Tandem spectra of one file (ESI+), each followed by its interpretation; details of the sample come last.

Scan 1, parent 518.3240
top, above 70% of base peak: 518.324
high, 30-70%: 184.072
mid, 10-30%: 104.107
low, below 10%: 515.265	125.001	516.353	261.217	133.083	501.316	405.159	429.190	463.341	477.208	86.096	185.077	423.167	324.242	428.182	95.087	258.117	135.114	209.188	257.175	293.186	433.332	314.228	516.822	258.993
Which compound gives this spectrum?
Level 3: LPC 18:3 | C26H48NO7P | [M+H]+. Observed at 5.4 min.
Assigned peaks: m/z 86.096 C5H12N+; m/z 104.107 C5H14NO+; m/z 184.072 C5H15NO4P+; m/z 209.188 C14H25O+; m/z 293.186 C14H30O4P+; m/z 518.324 C26H49NO7P+ precursor

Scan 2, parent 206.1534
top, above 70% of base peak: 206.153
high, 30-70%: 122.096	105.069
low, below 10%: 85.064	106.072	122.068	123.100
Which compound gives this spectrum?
Ion C13H20NO+, likely [M+H]+ of C13H19NO; structure open. Observed at 4.2 min.
Assigned peaks: m/z 85.064 C5H9O+; m/z 105.069 C8H9+; m/z 122.096 C8H12N+; m/z 206.153 C13H20NO+ precursor
Candidates for C13H19NO [M+H]+, with the chance of each: N-(2-phenylethyl)pentanamide, CCCCC(=O)NCCc1ccccc1, p=19%; 3-methyl-n-(2-phenylethyl)butanamide, CC(C)CC(=O)NCCc1ccccc1, p=19%; 2-Methylbutyric acid 2-phenylethylamide, CCC(C)C(=O)NCCc1ccccc1, p=3%; not listed, p=59%

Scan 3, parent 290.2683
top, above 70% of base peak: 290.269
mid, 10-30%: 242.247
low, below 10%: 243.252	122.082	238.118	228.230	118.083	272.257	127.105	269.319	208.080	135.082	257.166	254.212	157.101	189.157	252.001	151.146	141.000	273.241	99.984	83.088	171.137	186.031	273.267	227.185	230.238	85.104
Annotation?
Ion formula C16H36NO3+; adduct and structure open. Observed at 4.9 min.
Assigned peaks: m/z 228.230 C14H30NO+; m/z 242.247 C15H32NO+; m/z 272.257 C16H34NO2+; m/z 290.269 C16H36NO3+ precursor

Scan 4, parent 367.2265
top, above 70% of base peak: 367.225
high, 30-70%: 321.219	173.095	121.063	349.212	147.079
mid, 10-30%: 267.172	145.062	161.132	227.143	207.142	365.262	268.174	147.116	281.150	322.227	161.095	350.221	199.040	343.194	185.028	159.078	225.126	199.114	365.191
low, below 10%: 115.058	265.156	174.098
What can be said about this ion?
Ion formula C24H31O3+; adduct and structure open. Observed at 4.5 min.
Assigned peaks: m/z 121.063 C8H9O+; m/z 147.079 C10H11O+; m/z 147.116 C11H15+; m/z 161.095 C11H13O+; m/z 161.132 C12H17+; m/z 173.095 C12H13O+; m/z 225.126 C16H17O+; m/z 265.156 C19H21O+; m/z 267.172 C19H23O+; m/z 321.219 C23H29O+; m/z 322.227 C23H30O+•; m/z 350.221 C24H30O2+•; m/z 367.225 C24H31O3+ precursor

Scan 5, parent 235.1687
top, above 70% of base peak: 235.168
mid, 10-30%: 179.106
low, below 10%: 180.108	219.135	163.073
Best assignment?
Best structure, with high confidence: 3,5-Ditert-butyl-4-hydroxybenzaldehyde, CC(C)(C)c1cc(C=O)cc(C(C)(C)C)c1O (C15H22O2, [M+H]+). Observed at 5.9 min.
Assigned peaks: m/z 179.106 C11H15O2+ from *c1cc(C=O)cc(C(C)(C)C)c1O; m/z 235.168 C15H23O2+ precursor
Candidates for C15H22O2 [M+H]+, with the chance of each: 3,5-Ditert-butyl-4-hydroxybenzaldehyde, CC(C)(C)c1cc(C=O)cc(C(C)(C)C)c1O, p=91%; 3,5-Di-tert-butylsalicylaldehyde, CC(C)(C)c1cc(C=O)c(O)c(C(C)(C)C)c1, p=5%; not listed, p=4%

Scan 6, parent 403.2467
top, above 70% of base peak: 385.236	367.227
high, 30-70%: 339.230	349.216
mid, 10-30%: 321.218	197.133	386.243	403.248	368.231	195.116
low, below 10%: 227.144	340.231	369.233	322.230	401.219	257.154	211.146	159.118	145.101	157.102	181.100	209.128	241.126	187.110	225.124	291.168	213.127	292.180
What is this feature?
Ion formula C24H35O5+; adduct and structure open. Class: Steroids and steroid derivatives. Observed at 4.2 min.
Assigned peaks: m/z 145.101 C11H13+; m/z 181.100 C14H13+; m/z 187.110 C13H15O+; m/z 195.116 C15H15+; m/z 211.146 C16H19+; m/z 321.218 C23H29O+; m/z 339.230 C23H31O2+; m/z 349.216 C24H29O2+; m/z 385.236 C24H33O4+; m/z 386.243 C24H34O4+•; m/z 403.248 C24H35O5+ precursor

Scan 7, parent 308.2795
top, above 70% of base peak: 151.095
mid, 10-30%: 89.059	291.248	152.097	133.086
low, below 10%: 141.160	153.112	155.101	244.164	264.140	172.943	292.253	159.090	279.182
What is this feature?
Ion formula C16H38NO4+; adduct and structure open. Another ion of the same compound would help confirm this. Observed at 5.8 min.
Assigned peaks: m/z 151.095 C6H15O4+

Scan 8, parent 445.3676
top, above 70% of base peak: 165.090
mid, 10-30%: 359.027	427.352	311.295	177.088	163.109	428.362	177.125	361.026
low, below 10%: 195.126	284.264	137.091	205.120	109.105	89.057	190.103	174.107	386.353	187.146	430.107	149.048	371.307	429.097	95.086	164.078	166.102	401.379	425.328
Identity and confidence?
Ion formula C29H49O3+; adduct and structure open. Observed at 8.1 min.
Assigned peaks: m/z 165.090 C10H13O2+; m/z 187.146 C14H19+; m/z 427.352 C29H47O2+; m/z 428.362 C29H48O2+•

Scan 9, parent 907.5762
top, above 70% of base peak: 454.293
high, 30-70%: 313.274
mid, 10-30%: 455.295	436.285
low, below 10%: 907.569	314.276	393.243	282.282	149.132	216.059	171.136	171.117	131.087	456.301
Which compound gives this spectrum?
Ion formula C42H89N2O14P2+; adduct and structure open. Observed at 5.8 min.
Assigned peaks: m/z 454.293 C28H40NO4+; m/z 907.569 C42H89N2O14P2+ precursor

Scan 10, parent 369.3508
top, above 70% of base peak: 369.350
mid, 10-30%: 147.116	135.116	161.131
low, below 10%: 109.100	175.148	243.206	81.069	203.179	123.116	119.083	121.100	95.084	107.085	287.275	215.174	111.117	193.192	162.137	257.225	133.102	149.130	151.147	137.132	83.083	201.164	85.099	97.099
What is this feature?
Ion formula C27H45+; adduct and structure open. Observed at 9.6 min.
Assigned peaks: m/z 81.069 C6H9+; m/z 107.085 C8H11+; m/z 109.100 C8H13+; m/z 111.117 C8H15+; m/z 121.100 C9H13+; m/z 123.116 C9H15+; m/z 135.116 C10H15+; m/z 137.132 C10H17+; m/z 147.116 C11H15+; m/z 151.147 C11H19+; m/z 161.131 C12H17+; m/z 257.225 C19H29+; m/z 369.350 C27H45+ precursor

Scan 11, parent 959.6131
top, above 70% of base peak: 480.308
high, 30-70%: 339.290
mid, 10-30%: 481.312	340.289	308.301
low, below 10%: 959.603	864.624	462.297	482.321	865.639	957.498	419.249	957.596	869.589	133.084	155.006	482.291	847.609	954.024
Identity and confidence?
Ion formula C46H93N2O14P2+; adduct and structure open. Observed at 5.9 min.
Assigned peaks: m/z 864.624 C46H91NO11P+; m/z 959.603 C46H93N2O14P2+ precursor

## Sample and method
Sample origin: Homo sapiens
Instrument: maXis
Study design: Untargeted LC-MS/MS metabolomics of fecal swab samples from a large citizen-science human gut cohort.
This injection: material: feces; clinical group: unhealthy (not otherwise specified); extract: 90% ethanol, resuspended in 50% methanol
Dataset: AmericanGut3K dataset
